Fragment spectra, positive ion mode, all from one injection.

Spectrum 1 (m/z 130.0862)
89.0608  100 "C4H9O2+ (loss of C2H3N)" / 61.0311  30
The ion is C6H12NO2+. Confidence 1.00. tR 1160 s.

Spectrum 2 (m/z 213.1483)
195.1388  100 "C12H19O2+ (loss of H2O)" / 213.1514  22 "C12H21O3+ precursor" / 139.0740  21 / 149.1355  18 / 151.1483  17 "C11H19+ (loss of CH2O3)" / 167.1431  17 "C11H19O+ (loss of CH2O2)" / 109.1056  10 / 153.0866  7
The ion is C12H21O3+. Another ion of the same compound would help confirm this. Confidence 0.94. tR 1113 s.

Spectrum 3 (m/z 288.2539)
106.0880  100 / 227.2023  97 "C14H27O2+ (loss of C2H7NO)" / 88.0783  34 / 270.2484  20
[M+H]+ of Lauryl diethanolamide (C16H33NO3); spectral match. CCCCCCCCCCCC(=O)N(CCO)CCO Chain, branch and double-bond positions are not determined. tR 1152 s.

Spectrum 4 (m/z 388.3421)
388.3451  100 "C22H46NO4+ precursor" / 269.2468  78 "C17H33O2+" / 355.0673  17 / 267.0001  6 / 105.0703  5 "C8H9+" / 278.2188  4
The ion is C22H46NO4+. Confidence 0.98. tR 1168 s.

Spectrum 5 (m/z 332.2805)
279.2324  100 "C18H31O2+ (loss of 2 H2O + NH3)" / 297.2433  13 "C18H33O3+ (loss of H2O + NH3)" / 261.2210  7 "C18H29O+ (loss of H9NO3)" / 243.2124  4 "C18H27+ (loss of H11NO4)"
Ion C18H38NO4+, likely [M+NH4]+ of C18H34O4; structure open. Confidence 0.98. tR 1148 s.

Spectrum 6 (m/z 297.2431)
279.2332  100 "C18H31O2+ (loss of H2O)" / 297.2430  15 "C18H33O3+ precursor" / 261.2209  13 "C18H29O+ (loss of 2 H2O)" / 281.0546  8 / 243.2109  6 "C18H27+ (loss of 3 H2O)" / 147.1181  5 "C11H15+" / 113.0959  4 "C7H13O+"
The ion is C18H33O3+. Confidence 1.00. tR 1146 s.

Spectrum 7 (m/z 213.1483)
195.1381  100 "C12H19O2+ (loss of H2O)" / 213.1502  22 "C12H21O3+ precursor" / 151.1481  18 "C11H19+ (loss of CH2O3)" / 167.1418  18 / 149.1313  12 / 139.0759  12 "C8H11O2+ (loss of C4H10O)" / 109.1010  7 "C8H13+" / 177.1258  5
Ion C12H21O3+, likely [M+H]+ of C12H20O3; structure open. Confidence 0.95. tR 1111 s.

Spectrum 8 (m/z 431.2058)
133.0649  100 "C9H9O+" / 297.1354  25 "C15H21O6+" / 279.1250  14 "C15H19O5+" / 129.0560  6 "C6H9O3+"
Ion C24H31O7+, likely [M+H]+ of C24H30O7; structure open. Likely class: Benzene and substituted derivatives. Confidence 0.90. tR 1164 s.

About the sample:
Instrument: TripleTOF 5600
Material: culture medium
Treatment: 5.13 M NaCl
Method: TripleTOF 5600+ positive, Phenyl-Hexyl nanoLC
Run type: medium control
Project: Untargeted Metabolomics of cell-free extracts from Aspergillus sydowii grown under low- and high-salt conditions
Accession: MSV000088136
